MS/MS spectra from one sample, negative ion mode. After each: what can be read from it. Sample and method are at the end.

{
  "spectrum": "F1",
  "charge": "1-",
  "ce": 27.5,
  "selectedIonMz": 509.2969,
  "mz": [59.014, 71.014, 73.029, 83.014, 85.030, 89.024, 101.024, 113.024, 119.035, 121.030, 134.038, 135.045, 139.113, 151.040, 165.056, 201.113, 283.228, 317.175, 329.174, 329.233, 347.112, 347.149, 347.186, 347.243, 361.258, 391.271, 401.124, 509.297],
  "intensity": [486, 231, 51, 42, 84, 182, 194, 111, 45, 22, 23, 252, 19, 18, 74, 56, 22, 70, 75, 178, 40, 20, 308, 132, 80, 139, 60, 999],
  "ann": ["C2H3O2-", "C3H3O2-", "C3H5O2-", "C4H3O2-", "C4H5O2-", "C3H5O3-", "C4H5O3-", "C5H5O3-", "C4H7O4-", "C7H5O2-", "", "C8H7O2-", "", "", "C9H9O3-", "C10H17O4-", "C17H31O3-", "", "", "C18H33O5-", "", "", "", "", "", "C20H39O7-", "", "C24H45O11- (precursor)"]
}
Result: C24H45O11-; most likely C24H46O11 as [M-H]-. No structure assigned. Likely class: Fatty Acyls. Confidence 0.94.

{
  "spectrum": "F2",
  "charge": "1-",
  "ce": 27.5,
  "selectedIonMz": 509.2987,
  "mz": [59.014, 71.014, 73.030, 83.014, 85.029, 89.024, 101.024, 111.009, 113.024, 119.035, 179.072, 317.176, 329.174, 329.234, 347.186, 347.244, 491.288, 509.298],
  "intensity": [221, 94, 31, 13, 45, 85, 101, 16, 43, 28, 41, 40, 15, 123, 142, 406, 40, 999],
  "ann": ["C2H3O2-", "C3H3O2-", "C3H5O2-", "", "C4H5O2-", "C3H5O3-", "C4H5O3-", "", "C5H5O3-", "C4H7O4-", "C10H11O3-", "", "", "C18H33O5-", "", "C18H35O6-", "", "C24H45O11- (precursor)"]
}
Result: C24H45O11-; most likely C24H46O11 as [M-H]-. No structure assigned. Likely class: Fatty Acyls. Confidence 0.97.

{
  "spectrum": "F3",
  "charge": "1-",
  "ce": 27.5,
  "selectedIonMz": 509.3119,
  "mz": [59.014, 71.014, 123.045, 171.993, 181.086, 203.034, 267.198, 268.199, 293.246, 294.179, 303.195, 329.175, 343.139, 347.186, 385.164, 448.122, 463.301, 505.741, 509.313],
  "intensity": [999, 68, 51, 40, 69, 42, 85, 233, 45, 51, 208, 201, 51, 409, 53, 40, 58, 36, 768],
  "ann": ["C2H3O2-", "C3H3O2-", "C7H7O2-", "", "C10H13O3-", "", "", "", "", "", "", "", "C16H23O8-", "C20H27O5-", "", "", "", "", "C28H45O8- (precursor)"]
}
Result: Ion formula C28H45O8-; adduct and structure open. Confidence 0.94.

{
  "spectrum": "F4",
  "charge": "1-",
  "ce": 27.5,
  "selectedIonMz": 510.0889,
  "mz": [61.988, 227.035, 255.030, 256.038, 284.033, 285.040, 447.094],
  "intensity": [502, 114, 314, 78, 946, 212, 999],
  "ann": ["", "C13H7O4-", "", "", "C15H8O6-•", "C15H9O6-", ""]
}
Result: Formula only (level 4): ion C21H20NO14-; adduct uncertain.

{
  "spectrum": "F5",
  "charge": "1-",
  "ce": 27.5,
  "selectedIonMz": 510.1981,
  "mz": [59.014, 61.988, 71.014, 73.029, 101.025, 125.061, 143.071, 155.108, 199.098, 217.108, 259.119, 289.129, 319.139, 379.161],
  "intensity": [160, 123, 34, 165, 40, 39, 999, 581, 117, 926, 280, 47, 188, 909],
  "ann": ["C2H3O2-", "", "", "C3H5O2-", "C4H5O3-", "", "C7H11O3-", "C9H15O2-", "C10H15O4-", "C10H17O5-", "C12H19O6-", "C13H21O7-", "C14H23O8-", "C16H27O10-"]
}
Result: Ion formula C24H32NO11-; adduct and structure open. Confidence 0.96.

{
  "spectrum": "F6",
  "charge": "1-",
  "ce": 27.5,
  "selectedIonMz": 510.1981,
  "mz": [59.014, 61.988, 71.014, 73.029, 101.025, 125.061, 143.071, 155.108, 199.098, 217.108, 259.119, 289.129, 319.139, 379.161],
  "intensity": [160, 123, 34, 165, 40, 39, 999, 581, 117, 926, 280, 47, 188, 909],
  "ann": ["C2H3O2-", "", "", "C3H5O2-", "C4H5O3-", "", "C7H11O3-", "C9H15O2-", "C10H15O4-", "C10H17O5-", "C12H19O6-", "C13H21O7-", "C14H23O8-", "C16H27O10-"]
}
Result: Ion formula C24H32NO11-; adduct and structure open. Confidence 0.96.

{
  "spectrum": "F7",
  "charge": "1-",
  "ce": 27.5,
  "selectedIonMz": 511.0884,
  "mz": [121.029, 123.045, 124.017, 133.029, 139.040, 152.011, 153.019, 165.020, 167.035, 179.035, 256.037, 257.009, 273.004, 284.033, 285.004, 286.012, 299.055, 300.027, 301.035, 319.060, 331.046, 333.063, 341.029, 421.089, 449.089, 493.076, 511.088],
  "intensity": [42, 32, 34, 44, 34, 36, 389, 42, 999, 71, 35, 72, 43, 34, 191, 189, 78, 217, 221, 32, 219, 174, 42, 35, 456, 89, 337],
  "ann": ["C7H5O2-", "", "", "C8H5O2-", "", "", "C7H5O4-", "C8H5O4-", "C8H7O4-", "C9H7O4-", "", "", "", "", "", "", "C16H11O6-", "", "C15H9O7-", "", "C16H11O8-", "C16H13O8-", "", "", "C24H17O9- loss of CH2O3", "", "C25H19O12- (precursor)"]
}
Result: C25H19O12-; most likely C25H20O12 as [M-H]-. No structure assigned. Confidence 0.99.

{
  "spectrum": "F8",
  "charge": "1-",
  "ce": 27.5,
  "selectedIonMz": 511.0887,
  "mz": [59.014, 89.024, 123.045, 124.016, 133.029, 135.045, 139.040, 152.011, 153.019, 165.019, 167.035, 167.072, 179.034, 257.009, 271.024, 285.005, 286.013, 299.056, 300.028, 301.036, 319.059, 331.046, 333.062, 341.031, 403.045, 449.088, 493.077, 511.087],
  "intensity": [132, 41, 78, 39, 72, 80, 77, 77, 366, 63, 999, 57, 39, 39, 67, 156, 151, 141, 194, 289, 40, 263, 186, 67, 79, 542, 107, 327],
  "ann": ["C2H3O2-", "C3H5O3-", "C7H7O2-", "", "C8H5O2-", "C8H7O2-", "C7H7O3-", "", "C7H5O4-", "C8H5O4-", "C8H7O4-", "C9H11O3-", "", "", "", "", "", "C16H11O6-", "C15H8O7-•", "C15H9O7-", "", "C16H11O8-", "C16H13O8-", "C17H9O8-", "", "C24H17O9- loss of CH2O3", "C25H17O11- loss of H2O", "C25H19O12- (precursor)"]
}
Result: C25H19O12-; most likely C25H20O12 as [M-H]-. No structure assigned. Confidence 0.98.

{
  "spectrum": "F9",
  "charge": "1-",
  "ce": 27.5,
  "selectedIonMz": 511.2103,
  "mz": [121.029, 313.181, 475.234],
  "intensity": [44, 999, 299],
  "ann": ["C7H5O2-", "C20H25O3-", "C26H35O8- loss of HCl"]
}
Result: Ion formula C26H36ClO8-; adduct and structure open. Confidence 0.92.

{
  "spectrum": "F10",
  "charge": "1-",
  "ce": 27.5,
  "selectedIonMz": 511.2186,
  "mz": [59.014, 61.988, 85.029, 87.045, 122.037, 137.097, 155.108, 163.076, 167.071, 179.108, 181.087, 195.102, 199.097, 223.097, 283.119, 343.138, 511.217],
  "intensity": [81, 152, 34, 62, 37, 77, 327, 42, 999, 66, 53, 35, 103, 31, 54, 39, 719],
  "ann": ["C2H3O2-", "", "", "C4H7O2-", "", "C9H13O-", "C9H15O2-", "C10H11O2-", "C9H11O3-", "C11H15O2-", "C10H13O3-", "", "C10H15O4-", "", "C14H19O6-", "", "C25H35O11- (precursor)"]
}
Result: Ion formula C25H35O11-; adduct and structure open. Confidence 0.99.

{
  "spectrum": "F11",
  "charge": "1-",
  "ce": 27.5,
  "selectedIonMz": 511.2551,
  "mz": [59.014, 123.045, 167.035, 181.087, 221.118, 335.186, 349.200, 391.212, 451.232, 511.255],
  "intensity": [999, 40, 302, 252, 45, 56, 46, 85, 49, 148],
  "ann": ["C2H3O2-", "C7H7O2-", "C8H7O4-", "C10H13O3-", "C13H17O3-", "C19H27O5-", "", "C22H31O6-", "", "C26H39O10- (precursor)"]
}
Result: Ion formula C26H39O10-; adduct and structure open. Confidence 0.99.

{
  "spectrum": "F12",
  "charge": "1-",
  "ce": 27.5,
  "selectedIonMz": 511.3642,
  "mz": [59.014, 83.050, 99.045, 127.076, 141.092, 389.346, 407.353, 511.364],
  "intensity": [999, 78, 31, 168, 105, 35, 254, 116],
  "ann": ["C2H3O2-", "C5H7O-", "", "C7H11O2-", "C8H13O2-", "", "C26H47O3-", "C29H51O7- (precursor)"]
}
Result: Ion formula probably C29H51O7-. Confidence 0.81.

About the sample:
Source given for the study: Taxus wallichiana var. chinensis
Acquired on: Q Exactive
Data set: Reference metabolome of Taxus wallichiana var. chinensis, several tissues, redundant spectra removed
